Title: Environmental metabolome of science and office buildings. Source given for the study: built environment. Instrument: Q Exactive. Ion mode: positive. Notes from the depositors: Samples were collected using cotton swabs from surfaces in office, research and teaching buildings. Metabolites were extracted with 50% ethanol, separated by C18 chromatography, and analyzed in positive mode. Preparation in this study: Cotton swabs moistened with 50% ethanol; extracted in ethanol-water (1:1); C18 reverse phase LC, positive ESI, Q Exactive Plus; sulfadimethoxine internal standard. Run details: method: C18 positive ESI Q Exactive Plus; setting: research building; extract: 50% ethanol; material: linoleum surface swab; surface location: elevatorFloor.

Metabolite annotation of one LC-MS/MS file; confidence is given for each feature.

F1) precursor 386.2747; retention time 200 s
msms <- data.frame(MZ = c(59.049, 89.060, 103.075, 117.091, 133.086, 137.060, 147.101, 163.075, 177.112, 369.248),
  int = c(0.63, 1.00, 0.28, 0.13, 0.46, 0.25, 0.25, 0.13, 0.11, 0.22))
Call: Likely formula C17H36O8 ([M+NH4]+, ion C17H40NO8+). Confidence 0.95.
Annotated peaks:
- 59.049: C3H7O+
- 89.060: C4H9O2+
- 103.075: C5H11O2+
- 117.091: C6H13O2+
- 137.060: C8H9O2+
- 147.101: C7H15O3+
- 163.075: C10H11O2+
- 177.112: C8H17O4+
- 369.248: C17H37O8+ (loss of NH3)

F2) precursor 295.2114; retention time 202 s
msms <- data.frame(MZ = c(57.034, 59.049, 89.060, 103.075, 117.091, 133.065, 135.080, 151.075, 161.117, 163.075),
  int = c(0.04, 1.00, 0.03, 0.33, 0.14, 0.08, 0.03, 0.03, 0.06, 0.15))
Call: Likely formula C14H30O6 ([M+H]+, ion C14H31O6+). Class: Organooxygen compounds. Confidence 0.94.
Candidates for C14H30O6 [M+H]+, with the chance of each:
- CC(O)COC(C)COC(C)COC(C)COCCO (in silico): 0.13
- not listed: 0.87
Annotated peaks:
- 57.034: C3H5O+
- 59.049: C3H7O+
- 103.075: C5H11O2+
- 117.091: C6H13O2+
- 133.065: C9H9O+
- 161.117: C8H17O3+

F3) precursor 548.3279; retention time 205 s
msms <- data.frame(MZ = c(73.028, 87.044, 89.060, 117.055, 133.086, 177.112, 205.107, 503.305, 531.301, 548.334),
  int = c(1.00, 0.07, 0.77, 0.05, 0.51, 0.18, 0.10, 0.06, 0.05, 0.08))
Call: Likely formula C23H46O13 ([M+NH4]+, ion C23H50NO13+). Class: Carboxylic acids and derivatives. Confidence 0.88.
Candidates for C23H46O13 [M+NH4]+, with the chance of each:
- O=COCCOCCOCCOCCOCCOCCOCCOCCOCCOCCOCCO (in silico): 0.20
- not listed: 0.80
Annotated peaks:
- 73.028: C3H5O2+
- 87.044: C4H7O2+
- 89.060: C4H9O2+
- 117.055: C5H9O3+
- 177.112: C8H17O4+
- 205.107: C9H17O5+
- 503.305: C22H47O12+ (loss of CH3NO)
- 531.301: C23H47O13+ (loss of NH3)

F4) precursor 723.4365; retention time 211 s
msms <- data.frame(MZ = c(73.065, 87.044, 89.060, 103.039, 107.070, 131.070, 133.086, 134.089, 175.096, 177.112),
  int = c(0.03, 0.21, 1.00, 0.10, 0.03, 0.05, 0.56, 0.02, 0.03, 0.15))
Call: [M+H]+ of C32H66O17: HO-PEG16-OH, OCCOCCOCCOCCOCCOCCOCCOCCOCCOCCOCCOCCOCCOCCOCCOCCO. Class: Organooxygen compounds. Confidence 0.95.
Candidates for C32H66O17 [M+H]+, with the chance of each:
- HO-PEG16-OH, OCCOCCOCCOCCOCCOCCOCCOCCOCCOCCOCCOCCOCCOCCOCCOCCO: 0.95
- not listed: 0.05
Annotated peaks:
- 87.044: C4H7O2+
- 89.060: C4H9O2+
- 103.039: C4H7O3+
- 131.070: C6H11O3+
- 177.112: C8H17O4+

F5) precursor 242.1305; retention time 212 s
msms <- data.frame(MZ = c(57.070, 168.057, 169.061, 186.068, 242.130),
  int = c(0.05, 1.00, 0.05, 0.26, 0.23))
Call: [M+H]+ of C13H20ClNO: threo-Dihydrobupropion, CC(NC(C)(C)C)C(O)c1cccc(Cl)c1. Class: Benzene and substituted derivatives. Confidence 0.97.
Candidates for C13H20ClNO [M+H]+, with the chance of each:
- threo-Dihydrobupropion, CC(NC(C)(C)C)C(O)c1cccc(Cl)c1: 0.97
- not listed: 0.03
Annotated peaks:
- 57.070: C4H9+
- 168.057: C9H11ClN+ (loss of C4H10O)
- 186.068: C9H13ClNO+ (loss of C4H8)
- 242.130: C13H21ClNO+ (precursor)

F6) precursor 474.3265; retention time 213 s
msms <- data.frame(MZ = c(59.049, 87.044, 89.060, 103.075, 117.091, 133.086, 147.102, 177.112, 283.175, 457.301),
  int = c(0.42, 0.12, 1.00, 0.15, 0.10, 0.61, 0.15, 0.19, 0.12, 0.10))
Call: Likely formula C21H44O10 ([M+NH4]+, ion C21H48NO10+). Confidence 0.96.
Candidates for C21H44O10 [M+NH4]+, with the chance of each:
- CCOCCOCCOCCOCCOCCOCCOCCOCCOCCOC: 0.12
- not listed: 0.88
Annotated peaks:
- 59.049: C3H7O+
- 87.044: C4H7O2+
- 89.060: C4H9O2+
- 103.075: C5H11O2+
- 117.091: C6H13O2+
- 147.102: C7H15O3+
- 177.112: C8H17O4+
- 283.175: C12H27O7+
- 457.301: C21H45O10+ (loss of NH3)

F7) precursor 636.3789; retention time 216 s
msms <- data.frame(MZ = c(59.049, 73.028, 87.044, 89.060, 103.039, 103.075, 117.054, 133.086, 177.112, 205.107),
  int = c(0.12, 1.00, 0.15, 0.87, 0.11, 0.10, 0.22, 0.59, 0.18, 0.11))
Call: Likely formula C27H54O15 ([M+NH4]+, ion C27H58NO15+). Class: Carboxylic acids and derivatives. Confidence 0.97.
Candidates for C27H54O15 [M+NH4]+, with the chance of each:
- O=C(O)CCOCCOCCOCCOCCOCCOCCOCCOCCOCCOCCOCCOCCO: 0.16
- O=COCCOCCOCCOCCOCCOCCOCCOCCOCCOCCOCCOCCOCCO (in silico): 0.11
- COC(=O)COCCOCCOCCOCCOCCOCCOCCOCCOCCOCCOCCOCCO: 0.07
- not listed: 0.66
Annotated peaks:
- 59.049: C3H7O+
- 73.028: C3H5O2+
- 87.044: C4H7O2+
- 89.060: C4H9O2+
- 103.039: C4H7O3+
- 103.075: C5H11O2+
- 117.054: C5H9O3+
- 177.112: C8H17O4+
- 205.107: C9H17O5+

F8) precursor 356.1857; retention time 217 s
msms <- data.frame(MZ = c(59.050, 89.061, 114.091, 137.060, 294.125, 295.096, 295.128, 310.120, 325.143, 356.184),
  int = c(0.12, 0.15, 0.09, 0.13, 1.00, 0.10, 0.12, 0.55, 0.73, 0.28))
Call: Formula C21H25NO4, ion [M+H]+. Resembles Glaucine (COc1cc2c(cc1OC)-c1c(OC)c(OC)cc3c1C(C2)N(C)CC3) but not peak for peak; possibly an isomer. Class: Alkaloids and derivatives / Aporphines.
Annotated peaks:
- 294.125: C19H18O3+•
- 310.120: C19H18O4+•
- 325.143: C20H21O4+ (loss of CH5N)
- 356.184: C21H26NO4+ (precursor)

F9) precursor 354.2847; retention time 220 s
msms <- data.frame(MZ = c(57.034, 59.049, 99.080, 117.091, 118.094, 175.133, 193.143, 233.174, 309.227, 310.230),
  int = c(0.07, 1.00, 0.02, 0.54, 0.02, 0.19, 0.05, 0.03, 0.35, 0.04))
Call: Likely formula C17H36O6 ([M+NH4]+, ion C17H40NO6+). Class: Organooxygen compounds. Confidence 0.96.
Candidates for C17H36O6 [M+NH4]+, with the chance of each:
- CCOCC(C)OCC(C)OCC(C)OCC(C)OCC(C)O: 0.46
- CCOC(C)COC(C)COC(C)COC(C)COC(C)CO: 0.29
- not listed: 0.25
Annotated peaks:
- 57.034: C3H5O+
- 59.049: C3H7O+
- 117.091: C6H13O2+
- 175.133: C9H19O3+
- 193.143: C9H21O4+
- 309.227: C15H33O6+ (loss of C2H7N)

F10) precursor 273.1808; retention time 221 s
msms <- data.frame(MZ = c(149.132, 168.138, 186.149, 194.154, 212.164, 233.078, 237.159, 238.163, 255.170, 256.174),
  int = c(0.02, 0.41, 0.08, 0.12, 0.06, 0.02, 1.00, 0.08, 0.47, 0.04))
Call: Likely formula C13H24N2O4 ([M+H]+, ion C13H25N2O4+). Class: Fatty Acyls. Confidence 0.87.
Annotated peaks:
- 168.138: C10H18NO+
- 186.149: C10H20NO2+ (loss of C3H5NO2)
- 194.154: C12H20NO+ (loss of CH5NO3)
- 212.164: C12H22NO2+ (loss of CH3NO2)
- 237.159: C13H21N2O2+ (loss of 2 H2O)
- 255.170: C13H23N2O3+ (loss of H2O)

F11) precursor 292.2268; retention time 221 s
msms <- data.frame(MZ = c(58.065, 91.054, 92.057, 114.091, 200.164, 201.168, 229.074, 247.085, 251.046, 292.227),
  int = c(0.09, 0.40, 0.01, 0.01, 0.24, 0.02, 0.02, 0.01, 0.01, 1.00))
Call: Likely formula C18H30NO2 ([M]+, ion C18H30NO2+). Class: Benzene and substituted derivatives. Confidence 0.91.
Candidates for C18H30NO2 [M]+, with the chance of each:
- C[N+](C)(CCCCCCCCC(=O)O)Cc1ccccc1 (in silico): 0.13
- not listed: 0.87
Annotated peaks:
- 58.065: C3H8N+
- 91.054: C7H7+
- 200.164: C11H22NO2+ (loss of C7H8)
- 292.227: C18H30NO2+ (precursor)

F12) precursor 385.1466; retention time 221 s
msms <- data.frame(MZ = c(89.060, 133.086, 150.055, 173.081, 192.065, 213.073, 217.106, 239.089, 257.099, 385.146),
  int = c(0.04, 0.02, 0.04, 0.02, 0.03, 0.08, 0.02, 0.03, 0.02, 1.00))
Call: Likely formula C16H26O9 ([M+Na]+, ion C16H26NaO9+). Confidence 0.91.
Annotated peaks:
- 89.060: C4H9O2+
- 173.081: C8H13O4+
- 213.073: C8H14NaO5+
- 217.106: C10H17O5+
- 239.089: C10H16NaO5+
- 257.099: C10H18NaO6+
- 385.146: C16H26NaO9+ (precursor)

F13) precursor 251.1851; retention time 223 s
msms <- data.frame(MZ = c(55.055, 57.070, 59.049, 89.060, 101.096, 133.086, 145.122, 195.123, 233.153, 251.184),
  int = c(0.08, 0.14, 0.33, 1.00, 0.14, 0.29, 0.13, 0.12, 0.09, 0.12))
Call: C12H26O5, [M+H]+: Tetraethyleneglycol monobutyl ether or an isomer (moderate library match). CCCCOCCOCCOCCOCCO.
Annotated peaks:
- 55.055: C4H7+
- 57.070: C4H9+
- 59.049: C3H7O+
- 89.060: C4H9O2+
- 101.096: C6H13O+
- 145.122: C8H17O2+
- 195.123: C8H19O5+ (loss of C4H8)
- 251.184: C12H27O5+ (precursor)

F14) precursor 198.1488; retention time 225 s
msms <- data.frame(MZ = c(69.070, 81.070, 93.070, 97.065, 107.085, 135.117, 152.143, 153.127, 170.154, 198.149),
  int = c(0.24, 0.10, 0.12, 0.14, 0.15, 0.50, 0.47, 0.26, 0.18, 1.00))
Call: Ion formula C11H20NO2+; adduct and structure open. Confidence 0.98.
Annotated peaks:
- 69.070: C5H9+
- 81.070: C6H9+
- 93.070: C7H9+
- 97.065: C6H9O+
- 107.085: C8H11+ (loss of C3H9NO2)
- 135.117: C10H15+ (loss of CH5NO2)
- 152.143: C10H18N+ (loss of CH2O2)
- 153.127: C10H17O+ (loss of CH3NO)
- 170.154: C10H20NO+ (loss of CO)
- 198.149: C11H20NO2+ (precursor)

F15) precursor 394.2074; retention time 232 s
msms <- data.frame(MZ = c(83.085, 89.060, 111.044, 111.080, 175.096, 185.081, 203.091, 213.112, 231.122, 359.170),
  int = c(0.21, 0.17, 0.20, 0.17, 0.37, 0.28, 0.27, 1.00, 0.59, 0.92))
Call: Likely formula C17H28O9 ([M+NH4]+, ion C17H32NO9+). Confidence 0.97.
Annotated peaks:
- 83.085: C6H11+
- 89.060: C4H9O2+
- 111.044: C6H7O2+
- 111.080: C7H11O+
- 175.096: C8H15O4+
- 185.081: C9H13O4+
- 203.091: C9H15O5+
- 213.112: C11H17O4+
- 231.122: C11H19O5+
- 359.170: C17H27O8+ (loss of H2O + NH3)

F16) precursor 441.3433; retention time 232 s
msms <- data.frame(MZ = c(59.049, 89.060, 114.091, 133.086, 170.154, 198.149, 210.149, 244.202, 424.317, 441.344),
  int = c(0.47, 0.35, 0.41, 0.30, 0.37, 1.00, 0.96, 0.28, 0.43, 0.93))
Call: Likely formula C23H44N4O4 ([M+H]+, ion C23H45N4O4+). Confidence 0.93.
Annotated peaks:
- 59.049: C3H7O+
- 114.091: C6H12NO+
- 170.154: C10H20NO+
- 198.149: C11H20NO2+
- 210.149: C12H20NO2+
- 244.202: C12H26N3O2+
- 424.317: C23H42N3O4+ (loss of NH3)
- 441.344: C23H45N4O4+ (precursor)

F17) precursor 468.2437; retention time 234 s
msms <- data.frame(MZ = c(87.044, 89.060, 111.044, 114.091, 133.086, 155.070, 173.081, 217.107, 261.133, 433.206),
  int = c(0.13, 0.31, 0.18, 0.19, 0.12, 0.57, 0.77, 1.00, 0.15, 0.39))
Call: Likely formula C20H34O11 ([M+NH4]+, ion C20H38NO11+). Confidence 0.94.
Candidates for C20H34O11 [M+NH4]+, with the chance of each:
- O=C(O)CCCCC(=O)OCCOCCOCCOCCOC(=O)CCCCC(=O)O: 0.07
- O=C(CCCCC(=O)OCCOCCOC(=O)CCCCC(=O)OCCO)OCCO (in silico): 0.05
- not listed: 0.88
Annotated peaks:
- 87.044: C4H7O2+
- 89.060: C4H9O2+
- 111.044: C6H7O2+
- 155.070: C8H11O3+
- 173.081: C8H13O4+
- 217.107: C10H17O5+
- 261.133: C12H21O6+
- 433.206: C20H33O10+ (loss of H2O + NH3)

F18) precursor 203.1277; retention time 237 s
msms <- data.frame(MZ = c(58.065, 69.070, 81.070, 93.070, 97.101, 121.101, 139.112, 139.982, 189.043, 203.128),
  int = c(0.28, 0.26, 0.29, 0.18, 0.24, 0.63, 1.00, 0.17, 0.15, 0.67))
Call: Likely formula C10H18O4 ([M+H]+, ion C10H19O4+). Class: Fatty Acyls. Confidence 0.95.
Candidates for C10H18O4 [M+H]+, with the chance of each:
- Sebacic acid, O=C(O)CCCCCCCCC(=O)O: 0.49
- not listed: 0.51
Annotated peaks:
- 69.070: C5H9+
- 81.070: C6H9+
- 93.070: C7H9+
- 97.101: C7H13+
- 121.101: C9H13+ (loss of CH6O4)
- 139.112: C9H15O+ (loss of CH2O2 + H2O)
- 203.128: C10H19O4+ (precursor)

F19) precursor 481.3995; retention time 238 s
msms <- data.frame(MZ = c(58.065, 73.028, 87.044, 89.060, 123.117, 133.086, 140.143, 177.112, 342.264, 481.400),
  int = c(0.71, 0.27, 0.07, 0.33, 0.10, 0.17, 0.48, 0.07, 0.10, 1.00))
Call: Likely formula C28H52N2O4 ([M+H]+, ion C28H53N2O4+). Class: Fatty Acyls. Confidence 0.98.
Candidates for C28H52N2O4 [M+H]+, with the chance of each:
- Bis(2,2,6,6-tetramethyl-4-piperidyl)sebacate, CC1(C)CC(OC(=O)CCCCCCCCC(=O)OC2CC(C)(C)NC(C)(C)C2)CC(C)(C)N1: 0.13
- CC1(C)CC(OC(=O)C(CCCCCCCC(=O)O)C2CC(C)(C)NC(C)(C)C2)CC(C)(C)N1: 0.03
- not listed: 0.84
Annotated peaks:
- 58.065: C3H8N+
- 73.028: C3H5O2+
- 87.044: C4H7O2+
- 123.117: C9H15+
- 140.143: C9H18N+
- 342.264: C19H36NO4+
- 481.400: C28H53N2O4+ (precursor)

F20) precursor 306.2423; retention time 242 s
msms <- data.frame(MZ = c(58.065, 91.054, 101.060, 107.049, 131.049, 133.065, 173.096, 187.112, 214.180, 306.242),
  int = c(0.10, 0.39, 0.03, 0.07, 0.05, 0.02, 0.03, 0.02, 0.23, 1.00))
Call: Likely formula C19H32NO2 ([M]+, ion C19H32NO2+). Confidence 0.91.
Candidates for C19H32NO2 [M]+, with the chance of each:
- C[N+](C)(CCCCCCCCCC(=O)O)Cc1ccccc1 (in silico): 0.14
- not listed: 0.86
Annotated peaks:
- 58.065: C3H8N+
- 91.054: C7H7+
- 101.060: C5H9O2+
- 107.049: C7H7O+
- 131.049: C9H7O+
- 133.065: C9H9O+
- 214.180: C12H24NO2+ (loss of C7H8)
- 306.242: C19H32NO2+ (precursor)

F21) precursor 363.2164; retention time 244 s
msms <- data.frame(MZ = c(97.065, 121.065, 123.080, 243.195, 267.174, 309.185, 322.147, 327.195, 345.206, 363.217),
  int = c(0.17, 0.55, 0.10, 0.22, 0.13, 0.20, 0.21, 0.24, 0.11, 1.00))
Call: [M+H]+ of C21H30O5. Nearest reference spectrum Hydrocortisone, CC12CCC(=O)C=C1CCC1C2C(O)CC2(C)C1CCC2(O)C(=O)CO; the fit is partial, so an isomer is as likely. Class: Steroids and steroid derivatives.
Annotated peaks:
- 97.065: C6H9O+
- 121.065: C8H9O+
- 123.080: C8H11O+
- 267.174: C19H23O+ (loss of C2H8O4)
- 309.185: C21H25O2+ (loss of 3 H2O)
- 327.195: C21H27O3+ (loss of 2 H2O)
- 345.206: C21H29O4+ (loss of H2O)
- 363.217: C21H31O5+ (precursor)

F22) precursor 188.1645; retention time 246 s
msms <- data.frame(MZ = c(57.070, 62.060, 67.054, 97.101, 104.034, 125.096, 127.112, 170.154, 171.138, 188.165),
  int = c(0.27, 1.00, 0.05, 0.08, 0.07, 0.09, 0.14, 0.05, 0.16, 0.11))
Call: Level 3: related to the [M+H]+ ion of N-lauroylethanolamine, CCCCCCCCCCCC(=O)NCCO, with -C4H8 (-56.0626 Da). Likely C10H21NO2, observed as [M+H]+. Treat the relationship as a lead only.
Annotated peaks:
- 57.070: C4H9+
- 62.060: C2H8NO+
- 67.054: C5H7+
- 97.101: C7H13+ (loss of C3H9NO2)
- 127.112: C8H15O+ (loss of C2H7NO)
- 170.154: C10H20NO+ (loss of H2O)
- 171.138: C10H19O2+ (loss of NH3)
- 188.165: C10H22NO2+ (precursor)

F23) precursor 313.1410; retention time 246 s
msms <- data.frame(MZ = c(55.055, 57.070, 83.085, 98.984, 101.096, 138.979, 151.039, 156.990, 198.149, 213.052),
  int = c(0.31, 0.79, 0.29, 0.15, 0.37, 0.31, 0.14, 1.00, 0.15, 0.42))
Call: Formula only (level 4): C12H25O7P, [M+H]+.
Annotated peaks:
- 55.055: C4H7+
- 57.070: C4H9+
- 83.085: C6H11+
- 98.984: H4O4P+
- 101.096: C6H13O+
- 138.979: C2H4O5P+
- 151.039: C8H7O3+
- 156.990: C2H6O6P+
- 213.052: C6H14O6P+

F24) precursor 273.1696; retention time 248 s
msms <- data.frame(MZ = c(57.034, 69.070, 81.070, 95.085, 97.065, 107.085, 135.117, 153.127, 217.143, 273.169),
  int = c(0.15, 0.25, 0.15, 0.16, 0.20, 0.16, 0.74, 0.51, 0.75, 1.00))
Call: Likely formula C14H24O5 ([M+H]+, ion C14H25O5+). Confidence 0.87.
Annotated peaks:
- 57.034: C3H5O+
- 69.070: C5H9+
- 81.070: C6H9+
- 95.085: C7H11+
- 97.065: C6H9O+
- 107.085: C8H11+
- 135.117: C10H15+
- 153.127: C10H17O+
- 217.143: C11H21O4+ (loss of C3H4O)
- 273.169: C14H25O5+ (precursor)

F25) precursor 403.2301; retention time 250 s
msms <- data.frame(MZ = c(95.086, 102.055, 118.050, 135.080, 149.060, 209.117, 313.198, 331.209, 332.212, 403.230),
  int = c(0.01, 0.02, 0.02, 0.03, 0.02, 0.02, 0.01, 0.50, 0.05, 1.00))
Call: Likely formula C18H36O8 ([M+Na]+, ion C18H36NaO8+). Class: Carboxylic acids and derivatives. Confidence 0.92.
Candidates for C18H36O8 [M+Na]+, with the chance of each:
- CCC(C)COCCOCCOCCOCCOCCOCCC(=O)O: 0.30
- CCCCCOCCOCCOCCOCCOCCOCCC(=O)O: 0.30
- not listed: 0.40
Annotated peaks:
- 135.080: C9H11O+
- 209.117: C12H17O3+
- 331.209: C15H32NaO6+ (loss of C3H4O2)
- 403.230: C18H36NaO8+ (precursor)

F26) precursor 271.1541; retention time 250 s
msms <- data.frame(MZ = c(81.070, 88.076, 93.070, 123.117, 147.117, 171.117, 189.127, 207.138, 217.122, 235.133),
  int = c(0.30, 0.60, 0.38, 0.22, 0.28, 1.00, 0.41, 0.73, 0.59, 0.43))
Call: Likely formula C14H22O5 ([M+H]+, ion C14H23O5+). Confidence 0.92.
Annotated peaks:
- 81.070: C6H9+
- 93.070: C7H9+
- 123.117: C9H15+
- 147.117: C11H15+
- 171.117: C13H15+
- 189.127: C13H17O+ (loss of CH6O4)
- 207.138: C13H19O2+ (loss of CH2O2 + H2O)
- 217.122: C14H17O2+ (loss of 3 H2O)
- 235.133: C14H19O3+ (loss of 2 H2O)

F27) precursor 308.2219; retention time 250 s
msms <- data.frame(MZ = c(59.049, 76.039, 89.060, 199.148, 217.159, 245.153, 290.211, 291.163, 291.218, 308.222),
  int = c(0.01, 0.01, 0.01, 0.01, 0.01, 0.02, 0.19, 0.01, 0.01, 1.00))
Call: Ion formula C18H30NO3+; adduct and structure open. Confidence 1.00.
Candidates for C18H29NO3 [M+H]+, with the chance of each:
- O=C(O)CC1(CN2CC3(CCCCC3)CC2=O)CCCCC1: 0.18
- not listed: 0.82
Annotated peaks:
- 59.049: C3H7O+
- 76.039: C2H6NO2+
- 199.148: C15H19+
- 217.159: C15H21O+ (loss of C3H9NO2)
- 245.153: C16H21O2+ (loss of C2H9NO)
- 290.211: C18H28NO2+ (loss of H2O)
- 308.222: C18H30NO3+ (precursor)

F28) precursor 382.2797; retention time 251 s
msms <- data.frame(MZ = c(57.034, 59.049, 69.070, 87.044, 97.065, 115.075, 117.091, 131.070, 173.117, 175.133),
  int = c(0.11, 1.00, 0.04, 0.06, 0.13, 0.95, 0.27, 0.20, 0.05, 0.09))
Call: Likely formula C18H36O7 ([M+NH4]+, ion C18H40NO7+). Class: Organooxygen compounds. Confidence 0.95.
Annotated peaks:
- 57.034: C3H5O+
- 59.049: C3H7O+
- 69.070: C5H9+
- 87.044: C4H7O2+
- 97.065: C6H9O+
- 115.075: C6H11O2+
- 117.091: C6H13O2+
- 131.070: C6H11O3+
- 173.117: C9H17O3+
- 175.133: C9H19O3+

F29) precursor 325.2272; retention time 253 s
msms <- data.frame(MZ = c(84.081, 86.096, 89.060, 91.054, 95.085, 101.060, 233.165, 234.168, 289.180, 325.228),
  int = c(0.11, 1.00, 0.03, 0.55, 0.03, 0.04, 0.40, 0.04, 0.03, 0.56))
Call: Tentative: Denatonium (C21H29N2O, [M]+), CC[N+](CC)(CC(=O)Nc1c(C)cccc1C)Cc1ccccc1, or a close isomer. Class: Organic acids and derivatives > Carboxylic acids and derivatives.
Annotated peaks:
- 84.081: C5H10N+
- 86.096: C5H12N+
- 91.054: C7H7+
- 233.165: C14H21N2O+ (loss of C7H8)
- 325.228: C21H29N2O+ (precursor)

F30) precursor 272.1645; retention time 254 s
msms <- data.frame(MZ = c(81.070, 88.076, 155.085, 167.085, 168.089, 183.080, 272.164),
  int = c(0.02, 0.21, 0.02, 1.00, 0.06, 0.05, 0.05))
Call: Level 2: Diphenhydramine-N-oxide | C17H21NO2 | [M+H]+ | c1ccc(C(OCC[N+](C)(C)[O-])c2ccccc2)cc1.
Annotated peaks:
- 88.076: C4H10NO+
- 155.085: C12H11+
- 167.085: C13H11+
- 272.164: C17H22NO2+ (precursor)

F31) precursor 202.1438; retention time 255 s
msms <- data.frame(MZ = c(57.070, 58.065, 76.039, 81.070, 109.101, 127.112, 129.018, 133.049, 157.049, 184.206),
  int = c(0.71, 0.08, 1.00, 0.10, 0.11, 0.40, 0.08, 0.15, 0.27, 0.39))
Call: Likely formula C10H19NO3 ([M+H]+, ion C10H20NO3+). Confidence 0.97.
Candidates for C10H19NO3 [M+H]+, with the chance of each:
- Capryloylglycine, CCCCCCCC(=O)NCC(=O)O: 0.48
- not listed: 0.52
Annotated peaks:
- 57.070: C4H9+
- 58.065: C3H8N+
- 76.039: C2H6NO2+
- 81.070: C6H9+
- 109.101: C8H13+ (loss of C2H7NO3)
- 127.112: C8H15O+ (loss of C2H5NO2)

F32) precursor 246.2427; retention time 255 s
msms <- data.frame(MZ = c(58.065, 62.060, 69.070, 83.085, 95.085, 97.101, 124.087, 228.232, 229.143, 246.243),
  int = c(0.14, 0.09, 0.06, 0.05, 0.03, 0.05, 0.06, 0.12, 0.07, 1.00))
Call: Likely formula C14H31NO2 ([M+H]+, ion C14H32NO2+). Confidence 0.82.
Annotated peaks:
- 58.065: C3H8N+
- 62.060: C2H8NO+
- 69.070: C5H9+
- 83.085: C6H11+
- 95.085: C7H11+
- 97.101: C7H13+
- 228.232: C14H30NO+ (loss of H2O)
- 246.243: C14H32NO2+ (precursor)

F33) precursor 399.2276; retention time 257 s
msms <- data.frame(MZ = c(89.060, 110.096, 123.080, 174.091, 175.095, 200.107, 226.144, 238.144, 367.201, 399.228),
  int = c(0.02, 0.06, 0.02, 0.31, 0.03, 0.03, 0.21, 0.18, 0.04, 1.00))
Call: Putatively Mitragynine (C23H30N2O4, [M+H]+): CCC1CN2CCc3c([nH]c4cccc(OC)c34)C2CC1C(=COC)C(=O)OC. Compound class: Alkaloids and derivatives > Corynanthean-type alkaloids.
Annotated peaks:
- 110.096: C7H12N+
- 174.091: C11H12NO+
- 200.107: C13H14NO+
- 226.144: C12H20NO3+
- 238.144: C13H20NO3+
- 367.201: C22H27N2O3+ (loss of CH4O)
- 399.228: C23H31N2O4+ (precursor)

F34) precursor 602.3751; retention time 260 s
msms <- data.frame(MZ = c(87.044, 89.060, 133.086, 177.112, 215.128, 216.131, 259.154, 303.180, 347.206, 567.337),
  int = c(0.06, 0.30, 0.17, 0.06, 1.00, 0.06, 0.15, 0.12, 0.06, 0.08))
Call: Likely formula C27H52O13 ([M+NH4]+, ion C27H56NO13+). Confidence 0.98.
Candidates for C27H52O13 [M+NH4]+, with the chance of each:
- O=C(O)CCCCCCCC(=O)OCCOCCOCCOCCOCCOCCOCCOCCOCCO (in silico): 0.15
- O=C(CCCCCCCC(=O)OCCOCCOCCOCCOCCO)OCCOCCOCCOCCO (in silico): 0.07
- not listed: 0.78
Annotated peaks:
- 87.044: C4H7O2+
- 89.060: C4H9O2+
- 177.112: C8H17O4+
- 215.128: C11H19O4+
- 259.154: C13H23O5+
- 303.180: C15H27O6+
- 567.337: C27H51O12+ (loss of H2O + NH3)

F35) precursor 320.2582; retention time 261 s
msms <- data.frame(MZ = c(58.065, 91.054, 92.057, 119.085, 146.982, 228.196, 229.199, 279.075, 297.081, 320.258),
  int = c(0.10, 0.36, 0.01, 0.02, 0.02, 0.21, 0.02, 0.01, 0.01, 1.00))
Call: Likely formula C20H34NO2 ([M]+, ion C20H34NO2+). Confidence 0.93.
Candidates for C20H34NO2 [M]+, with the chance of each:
- C[N+](C)(CCCCCCCCCCC(=O)O)Cc1ccccc1 (in silico): 0.21
- not listed: 0.79
Annotated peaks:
- 58.065: C3H8N+
- 91.054: C7H7+
- 119.085: C9H11+
- 228.196: C13H26NO2+ (loss of C7H8)
- 320.258: C20H34NO2+ (precursor)

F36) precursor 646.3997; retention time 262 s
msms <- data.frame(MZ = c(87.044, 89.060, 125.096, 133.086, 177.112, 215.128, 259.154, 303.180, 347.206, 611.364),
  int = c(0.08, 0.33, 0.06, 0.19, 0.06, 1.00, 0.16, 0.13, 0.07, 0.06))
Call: Likely formula C29H56O14 ([M+NH4]+, ion C29H60NO14+). Confidence 0.98.
Candidates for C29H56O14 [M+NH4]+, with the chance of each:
- O=C(O)CCCCCCCC(=O)OCCOCCOCCOCCOCCOCCOCCOCCOCCOCCO (in silico): 0.16
- not listed: 0.84
Annotated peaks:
- 87.044: C4H7O2+
- 89.060: C4H9O2+
- 125.096: C8H13O+
- 177.112: C8H17O4+
- 215.128: C11H19O4+
- 259.154: C13H23O5+
- 303.180: C15H27O6+
- 347.206: C17H31O7+
- 611.364: C29H55O13+ (loss of H2O + NH3)

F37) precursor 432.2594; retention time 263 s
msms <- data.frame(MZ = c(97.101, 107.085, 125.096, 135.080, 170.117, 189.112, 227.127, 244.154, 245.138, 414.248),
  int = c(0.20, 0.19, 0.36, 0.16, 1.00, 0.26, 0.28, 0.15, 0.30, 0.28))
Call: Ion formula C21H38NO8+; adduct and structure open. Confidence 0.93.
Annotated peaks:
- 97.101: C7H13+
- 107.085: C8H11+
- 125.096: C8H13O+
- 135.080: C9H11O+
- 170.117: C9H16NO2+
- 189.112: C9H17O4+
- 227.127: C12H19O4+
- 244.154: C12H22NO4+
- 245.138: C12H21O5+
- 414.248: C21H36NO7+ (loss of H2O)

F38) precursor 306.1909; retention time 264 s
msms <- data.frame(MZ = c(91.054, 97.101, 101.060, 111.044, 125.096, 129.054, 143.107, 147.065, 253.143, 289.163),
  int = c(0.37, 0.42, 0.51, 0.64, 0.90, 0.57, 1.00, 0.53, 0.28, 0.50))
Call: Ion formula C14H28NO6+; adduct and structure open. Confidence 1.00.
Annotated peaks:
- 91.054: C7H7+
- 97.101: C7H13+
- 101.060: C5H9O2+
- 111.044: C6H7O2+
- 125.096: C8H13O+
- 129.054: C6H9O3+
- 143.107: C8H15O2+
- 147.065: C6H11O4+
- 253.143: C14H21O4+ (loss of 2 H2O + NH3)
